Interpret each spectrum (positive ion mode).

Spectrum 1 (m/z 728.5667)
ion at 710.5534, 0.03 / ion at 548.5035, 0.12 [C35H66NO3+] / ion at 532.5096, 0.05 [C35H66NO2+] / ion at 530.4932, 0.27 [C35H64NO2+] / ion at 368.3161, 0.11 [C22H42NO3+]
ion at 310.2749, 0.03 / ion at 294.2801, 0.08 [C19H36NO+] / ion at 276.2683, 1.00 [C19H34N+] / ion at 272.2585, 0.18 [C16H34NO2+] / ion at 259.2422, 0.18 [C19H31+]
ion at 247.2412, 0.04 / ion at 147.1170, 0.04 [C11H15+] / ion at 135.1169, 0.04 / ion at 133.1011, 0.05 [C10H13+] / ion at 121.1014, 0.04
ion at 119.0858, 0.04 [C9H11+] / ion at 105.0703, 0.03 / ion at 97.1017, 0.03 / ion at 96.0811, 0.04 / ion at 83.0859, 0.05 [C6H11+]
ion at 60.0452, 0.04 [C2H6NO+] / ion at 56.0504, 0.08 [C3H6N+]
Lipid HexCer 35:2;O3 (C41H77NO9, [M+H]+); chains and positions are not fixed. tR 472 s.

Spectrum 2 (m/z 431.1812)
ion at 431.1804, 0.60 [C22H27N2O7+ (precursor)] / ion at 413.1702, 1.00 [C22H25N2O6+ loss of H2O] / ion at 395.1593, 0.13 [C22H23N2O5+ loss of 2 H2O] / ion at 385.1750, 0.04 / ion at 371.1597, 0.53 [C20H23N2O5+ loss of C2H4O2]
ion at 353.1488, 0.19 [C20H21N2O4+ loss of C2H6O3] / ion at 327.1339, 0.23 [C18H19N2O4+] / ion at 249.1243, 0.02 / ion at 231.1114, 0.02 / ion at 220.0964, 0.10 [C12H14NO3+]
ion at 218.0809, 0.19 [C12H12NO3+] / ion at 202.0860, 0.03 / ion at 192.1019, 0.08 [C11H14NO2+] / ion at 192.0654, 0.03 / ion at 165.0542, 0.03
Composition C22H27N2O7+; not identified further. tR 344 s.

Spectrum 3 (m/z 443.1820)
ion at 443.1791, 0.18 [C23H27N2O7+ (precursor)] / ion at 425.1695, 0.05 [C23H25N2O6+ loss of H2O] / ion at 411.1546, 0.27 [C22H23N2O6+ loss of CH4O] / ion at 393.1439, 0.13 [C22H21N2O5+ loss of CH6O2] / ion at 383.1602, 0.02
ion at 369.1443, 0.23 [C20H21N2O5+ loss of C3H6O2] / ion at 351.1335, 0.02 / ion at 343.1655, 0.03 / ion at 341.1487, 0.08 [C19H21N2O4+] / ion at 323.1389, 0.03
ion at 263.1023, 0.02 / ion at 238.1074, 0.06 [C12H16NO4+] / ion at 237.1232, 0.03 / ion at 220.0966, 0.44 [C12H14NO3+] / ion at 218.0810, 1.00 [C12H12NO3+]
ion at 206.0811, 0.19 [C11H12NO3+] / ion at 204.1014, 0.02 / ion at 192.1018, 0.09 [C11H14NO2+] / ion at 192.0655, 0.14 [C10H10NO3+] / ion at 165.0546, 0.14 [C9H9O3+]
Composition C23H27N2O7+; not identified further. Likely class: Indoles and derivatives. tR 329 s.

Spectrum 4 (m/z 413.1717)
ion at 381.1436, 0.75 [C21H21N2O5+ loss of CH4O] / ion at 363.1336, 0.19 [C21H19N2O4+ loss of CH6O2] / ion at 345.1240, 0.03 / ion at 337.1193, 0.03 / ion at 311.1383, 0.02
ion at 284.0919, 0.06 [C16H14NO4+] / ion at 210.1118, 0.25 [C11H16NO3+] / ion at 210.0759, 0.51 [C10H12NO4+] / ion at 204.0653, 1.00 [C11H10NO3+] / ion at 203.0934, 0.03
ion at 178.0858, 0.04 / ion at 178.0504, 0.05 [C9H8NO3+] / ion at 176.0702, 0.04 / ion at 167.0704, 0.02 / ion at 153.0551, 0.02
ion at 150.0546, 0.03 / ion at 141.0544, 0.04 [C7H9O3+] / ion at 109.0287, 0.03 / ion at 108.0809, 0.40 [C7H10N+]
C22H25N2O6+; most likely C22H24N2O6 as [M+H]+. No structure assigned. tR 386 s.

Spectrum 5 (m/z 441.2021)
ion at 441.2028, 1.00 [C24H29N2O6+ (precursor)] / ion at 426.1782, 0.09 [C23H26N2O6+•] / ion at 423.1928, 0.04 [C24H27N2O5+ loss of H2O] / ion at 409.1760, 0.12 [C23H25N2O5+ loss of CH4O] / ion at 397.1771, 0.01 [C22H25N2O5+ loss of C2H4O]
ion at 394.1521, 0.01 / ion at 393.1414, 0.01 / ion at 382.1538, 0.01 / ion at 370.1643, 0.02 [C21H24NO5+ loss of C3H5NO] / ion at 365.1490, 0.15 [C21H21N2O4+ loss of C3H8O2]
ion at 350.1257, 0.02 [C20H18N2O4+•] / ion at 349.1183, 0.01 / ion at 288.1217, 0.01 / ion at 273.0996, 0.01 / ion at 216.1031, 0.01
ion at 210.1125, 0.01 [C11H16NO3+]
Composition C24H29N2O6+; not identified further. tR 253 s.

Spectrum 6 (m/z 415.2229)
ion at 415.2239, 1.00 [C23H31N2O5+ (precursor)] / ion at 397.2137, 0.03 [C23H29N2O4+ loss of H2O] / ion at 387.2296, 0.01 [C22H31N2O4+ loss of CO] / ion at 372.1820, 0.02 [C21H26NO5+ loss of C2H5N] / ion at 371.1604, 0.01 [C20H23N2O5+ loss of C3H8]
ion at 366.1709, 0.01 [C22H24NO4+ loss of CH7NO] / ion at 356.1852, 0.03 [C21H26NO4+ loss of C2H5NO] / ion at 342.1705, 0.02 [C20H24NO4+ loss of C3H7NO] / ion at 324.1603, 0.01 [C20H22NO3+ loss of C3H9NO2] / ion at 311.1021, 0.02
ion at 306.1493, 0.01 [C20H20NO2+] / ion at 280.1334, 0.01 [C18H18NO2+] / ion at 252.1380, 0.08 [C17H18NO+] / ion at 238.1225, 0.02 [C16H16NO+] / ion at 226.1445, 0.01 [C12H20NO3+]
ion at 224.1275, 0.04 [C12H18NO3+] / ion at 212.1280, 0.07 [C11H18NO3+] / ion at 204.1018, 0.11 [C12H14NO2+] / ion at 194.1183, 0.01 [C11H16NO2+] / ion at 174.0912, 0.02 [C11H12NO+]
ion at 169.0856, 0.02 [C9H13O3+] / ion at 160.0759, 0.01 [C10H10NO+]
C23H31N2O5+; most likely C23H30N2O5 as [M+H]+. No structure assigned. tR 232 s.

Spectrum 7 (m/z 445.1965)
ion at 445.1962, 1.00 [C23H29N2O7+ (precursor)] / ion at 428.1940, 0.56 [C23H28N2O6+•] / ion at 427.1868, 0.05 [C23H27N2O6+ loss of H2O] / ion at 413.1668, 0.03 / ion at 411.1909, 0.04
ion at 396.1669, 0.02 / ion at 327.1718, 0.02 / ion at 255.1100, 0.07 [C12H17NO5+•] / ion at 248.1144, 0.02 / ion at 223.1201, 0.18 [C12H17NO3+•]
ion at 222.1123, 0.18 [C12H16NO3+] / ion at 219.0887, 0.05 / ion at 218.0808, 0.03 [C12H12NO3+] / ion at 208.0967, 0.12 [C11H14NO3+] / ion at 205.1051, 0.01
ion at 204.1017, 0.01 / ion at 191.0936, 0.02 / ion at 190.0860, 0.03 [C11H12NO2+] / ion at 180.1019, 0.02 / ion at 180.0778, 0.02
C23H29N2O7+; most likely C23H28N2O7 as [M+H]+. No structure assigned. tR 275 s.
Candidates for C23H28N2O7 [M+H]+, with the chance of each: COC(=O)C1=COC(C)C2C[N+]3([O-])CCC4(C(=O)Nc5cc(OC)c(OC)cc54)C3CC12 0.20; COC(=O)C1=COC(C)C2CN3CCC4(C(=O)N(O)c5cc(OC)c(OC)cc54)C3CC12 0.04; other 0.76

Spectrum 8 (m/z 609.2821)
ion at 609.2806, 1.00 [C33H41N2O9+ (precursor)] / ion at 579.0410, 0.05 / ion at 538.9766, 0.05 / ion at 448.1966, 0.11 [C23H30NO8+] / ion at 423.7249, 0.05
ion at 397.2125, 0.46 [C23H29N2O4+] / ion at 365.1850, 0.11 [C22H25N2O3+] / ion at 236.1275, 0.06 [C13H18NO3+] / ion at 195.0653, 0.54 [C10H11O4+ from *C(=O)c1cc(OC)c(OC)c(OC)c1] / ion at 192.1023, 0.05
ion at 174.0915, 0.20 [C11H12NO+] / ion at 92.1192, 0.04
Level 2: Reserpine | C33H40N2O9 | [M+H]+ | COC(=O)C1C2CC3c4[nH]c5cc(OC)ccc5c4CCN3CC2CC(OC(=O)c2cc(OC)c(OC)c(OC)c2)C1OC. Class: Alkaloids and derivatives > Yohimbine alkaloids. tR 364 s.

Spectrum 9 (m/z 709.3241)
ion at 709.3193, 0.21 [C38H47F2N4O5S+ (precursor)] / ion at 691.3126, 0.56 [C38H45F2N4O4S+ loss of H2O] / ion at 486.2396, 0.09 / ion at 313.7002, 0.05 / ion at 249.1384, 0.17
ion at 247.1224, 0.25 / ion at 233.1198, 0.06 / ion at 218.0810, 1.00 / ion at 187.9781, 0.06 / ion at 170.0479, 0.05 [C4H12NO4S+]
ion at 83.0159, 0.05 / ion at 70.0688, 0.05
Ion C38H47F2N4O5S+; neutral C38H46F2N4O5S, RDBE 17; structure open. tR 346 s.

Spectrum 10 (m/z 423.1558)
ion at 423.1545, 1.00 [C23H23N2O6+ (precursor)] / ion at 391.1284, 0.81 [C22H19N2O5+ loss of CH4O] / ion at 363.1334, 0.11 [C21H19N2O4+ loss of C2H4O2] / ion at 335.1380, 0.02
C23H23N2O6+; most likely C23H22N2O6 as [M+H]+. No structure assigned. tR 348 s.

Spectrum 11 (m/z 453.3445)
ion at 453.3425, 0.17 [C24H45N4O4+ (precursor)] / ion at 435.3326, 1.00 [C24H43N4O3+ loss of H2O] / ion at 434.8810, 0.03 / ion at 418.3072, 0.04 / ion at 376.2843, 0.03
ion at 277.1342, 0.10 / ion at 175.1189, 0.05 [C6H15N4O2+] / ion at 158.0922, 0.09 [C6H12N3O2+] / ion at 127.9125, 0.03 / ion at 116.0705, 0.03
ion at 113.9780, 0.03 / ion at 70.0659, 0.04 [C4H8N+]
C24H45N4O4+; most likely C24H44N4O4 as [M+H]+. No structure assigned. Likely class: Carboxylic acids and derivatives. tR 383 s.

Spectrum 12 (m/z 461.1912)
ion at 429.1654, 0.49 [C22H25N2O7+ loss of CH4O] / ion at 411.1545, 1.00 [C22H23N2O6+ loss of CH6O2] / ion at 407.1235, 0.14 / ion at 401.1703, 0.07 [C21H25N2O6+ loss of C2H4O2] / ion at 393.1440, 0.05 [C22H21N2O5+ loss of CH8O3]
ion at 383.1597, 0.05 [C21H23N2O5+ loss of C2H6O3] / ion at 375.0973, 0.07 / ion at 224.0912, 0.02 / ion at 220.0967, 0.09 [C12H14NO3+] / ion at 218.0810, 0.02
ion at 206.0809, 0.15 [C11H12NO3+] / ion at 196.0967, 0.02 / ion at 192.1017, 0.07 [C11H14NO2+] / ion at 192.0654, 0.04
C23H29N2O8+; most likely C23H28N2O8 as [M+H]+. No structure assigned. Likely class: Indoles and derivatives. tR 321 s.

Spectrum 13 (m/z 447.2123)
ion at 447.2114, 0.50 [C23H31N2O7+ (precursor)] / ion at 429.2017, 0.27 [C23H29N2O6+ loss of H2O] / ion at 404.1699, 0.06 [C21H26NO7+ loss of C2H5N] / ion at 386.1587, 0.14 [C21H24NO6+ loss of C2H7NO] / ion at 217.1334, 0.18 [C13H17N2O+]
ion at 186.0910, 0.02 / ion at 174.0912, 1.00 [C11H12NO+]
Best ion formula, uncertain: C23H31N2O7+. tR 272 s.

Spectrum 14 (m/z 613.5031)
ion at 577.4816, 0.11 [C36H65O5+ loss of 2 H2O] / ion at 397.3305, 0.48 [C24H45O4+] / ion at 379.3201, 1.00 [C24H43O3+] / ion at 361.3095, 0.58 / ion at 343.2991, 0.15
ion at 199.1690, 0.19 [C12H23O2+] / ion at 181.1585, 0.67 [C12H21O+] / ion at 179.1430, 0.08 [C12H19O+] / ion at 163.1479, 0.80 [C12H19+] / ion at 121.1012, 0.23 [C9H13+]
ion at 111.0807, 0.09 [C7H11O+] / ion at 109.1014, 0.08 [C8H13+] / ion at 107.0858, 0.15 [C8H11+] / ion at 99.0807, 0.06 [C6H11O+] / ion at 97.1015, 0.17 [C7H13+]
ion at 97.0651, 0.06 [C6H9O+] / ion at 95.0859, 0.20 [C7H11+] / ion at 93.0703, 0.07 [C7H9+] / ion at 83.0860, 0.22 [C6H11+] / ion at 81.0704, 0.39 [C6H9+]
ion at 69.0704, 0.07 [C5H9+] / ion at 67.0549, 0.11 [C5H7+]
C36H69O7+; most likely C36H68O7 as [M+H]+. No structure assigned. tR 488 s.

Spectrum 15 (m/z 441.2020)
ion at 441.2023, 1.00 [C24H29N2O6+ (precursor)] / ion at 399.1911, 0.01 / ion at 398.1832, 0.04 [C22H26N2O5+•] / ion at 370.1643, 0.31 [C21H24NO5+ loss of C3H5NO] / ion at 367.1646, 0.05 [C21H23N2O4+ loss of C3H6O2]
ion at 338.1383, 0.02 [C20H20NO4+] / ion at 288.1226, 0.14 [C16H18NO4+] / ion at 287.1405, 0.01 / ion at 273.0991, 0.07 [C15H15NO4+•] / ion at 257.1267, 0.01
ion at 256.0949, 0.01 / ion at 250.1059, 0.01 / ion at 244.0973, 0.01 / ion at 228.1003, 0.01 / ion at 222.1125, 0.02 [C12H16NO3+]
ion at 218.0799, 0.01 / ion at 216.1020, 0.02 [C13H14NO2+] / ion at 210.1123, 0.05 [C11H16NO3+] / ion at 204.1019, 0.03 [C12H14NO2+] / ion at 194.1156, 0.01
ion at 190.0858, 0.01 / ion at 83.0486, 0.05 [C5H7O+]
Composition C24H29N2O6+; not identified further. tR 282 s.

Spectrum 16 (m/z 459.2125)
ion at 459.2134, 1.00 [C24H31N2O7+ (precursor)] / ion at 441.2074, 0.02 / ion at 417.2006, 0.04 [C22H29N2O6+ loss of C2H2O] / ion at 399.1916, 0.12 [C22H27N2O5+ loss of C2H4O2] / ion at 355.2004, 0.19 [C21H27N2O3+]
ion at 337.0391, 0.02 / ion at 336.9730, 0.03 / ion at 336.9384, 0.03 / ion at 183.7911, 0.02
C24H31N2O7+; most likely C24H30N2O7 as [M+H]+. No structure assigned. tR 204 s.

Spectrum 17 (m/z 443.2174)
ion at 443.2187, 1.00 [C24H31N2O6+ (precursor)] / ion at 425.2091, 0.03 [C24H29N2O5+ loss of H2O] / ion at 415.2234, 0.01 [C23H31N2O5+ loss of CO] / ion at 411.1908, 0.10 [C23H27N2O5+ loss of CH4O] / ion at 400.1761, 0.02 [C22H26NO6+ loss of C2H5N]
ion at 383.1961, 0.11 [C22H27N2O4+ loss of C2H4O2] / ion at 370.1645, 0.09 [C21H24NO5+ loss of C3H7NO] / ion at 368.1496, 0.01 [C21H22NO5+ loss of C3H9NO] / ion at 367.1635, 0.02 / ion at 365.1855, 0.02 [C22H25N2O3+ loss of C2H6O3]
ion at 339.1692, 0.02 [C20H23N2O3+] / ion at 288.1227, 0.04 [C16H18NO4+] / ion at 273.0998, 0.02 [C15H15NO4+•] / ion at 232.0976, 0.01 [C13H14NO3+] / ion at 224.1279, 0.13 [C12H18NO3+]
ion at 210.1126, 0.03 [C11H16NO3+] / ion at 204.1020, 0.03 [C12H14NO2+] / ion at 192.1024, 0.01 [C11H14NO2+] / ion at 178.0861, 0.01 [C10H12NO2+] / ion at 98.0970, 0.03 [C6H12N+]
ion at 84.0812, 0.05 [C5H10N+] / ion at 58.0659, 0.02 [C3H8N+]
Composition C24H31N2O6+; not identified further. tR 254 s.

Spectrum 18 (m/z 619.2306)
ion at 619.2276, 1.00 [C33H35N2O10+ (precursor)] / ion at 587.2019, 0.19 [C32H31N2O9+ loss of CH4O] / ion at 559.2069, 0.18 [C31H31N2O8+ loss of C2H4O2] / ion at 555.1721, 0.03 / ion at 407.1600, 0.13 [C23H23N2O5+]
ion at 375.1328, 0.09 [C22H19N2O4+] / ion at 347.1385, 0.56 [C21H19N2O3+] / ion at 343.1068, 0.02 / ion at 341.1501, 0.01 / ion at 337.0964, 0.01
ion at 316.1188, 0.03 [C17H18NO5+] / ion at 315.1129, 0.02 / ion at 195.0657, 0.01
C33H35N2O10+; most likely C33H34N2O10 as [M+H]+. No structure assigned. tR 363 s.

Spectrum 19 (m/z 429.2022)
ion at 429.2018, 1.00 [C23H29N2O6+ (precursor)] / ion at 411.1911, 0.72 [C23H27N2O5+ loss of H2O] / ion at 411.1335, 0.46 / ion at 397.2273, 0.03 / ion at 397.1756, 0.52 [C22H25N2O5+ loss of CH4O]
ion at 397.1267, 0.04 / ion at 388.0979, 0.04 / ion at 379.1654, 0.11 [C22H23N2O4+ loss of CH6O2] / ion at 369.1807, 0.21 [C21H25N2O4+ loss of C2H4O2] / ion at 351.1694, 0.13 [C21H23N2O3+ loss of C2H6O3]
ion at 274.1183, 0.02 / ion at 249.1245, 0.03 [C13H17N2O3+] / ion at 222.1123, 0.03 [C12H16NO3+] / ion at 220.0964, 0.09 [C12H14NO3+] / ion at 218.0809, 0.03 [C12H12NO3+]
ion at 204.1025, 0.02 / ion at 202.0865, 0.04 [C12H12NO2+] / ion at 192.1019, 0.15 [C11H14NO2+] / ion at 178.0862, 0.04 [C10H12NO2+] / ion at 161.0837, 0.03
ion at 138.1198, 0.02
Composition C23H29N2O6+; not identified further. tR 345 s.
Candidates for C23H28N2O6 [M+H]+, with the chance of each: COC(=O)C1=COC(C)C2CN3CC(O)c4c([nH]c5cc(OC)c(OC)cc45)C3CC12 (in silico) 0.11; Carapanaubine, COC(=O)C1=COC(C)C2CN3CCC4(C(=O)Nc5cc(OC)c(OC)cc54)C3CC12 0.06; COC(=O)C1=COC(C)C2CN3CCC4(O)C(=Nc5cc(OC)c(OC)cc54)C3CC12 (in silico) 0.03; CCC1CC2CC3(C(=O)OC)C4=Nc5cc(OC)c(OC)cc5C4(O)CCN(C2=O)C13 (in silico) 0.03; other 0.77

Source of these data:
Sample origin: Ochrosia elliptica
Instrument: Orbitrap Fusion
Material: stem
Setting: botanical garden, adult live plants
Study: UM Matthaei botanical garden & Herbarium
Keywords: Plant peptides
MassIVE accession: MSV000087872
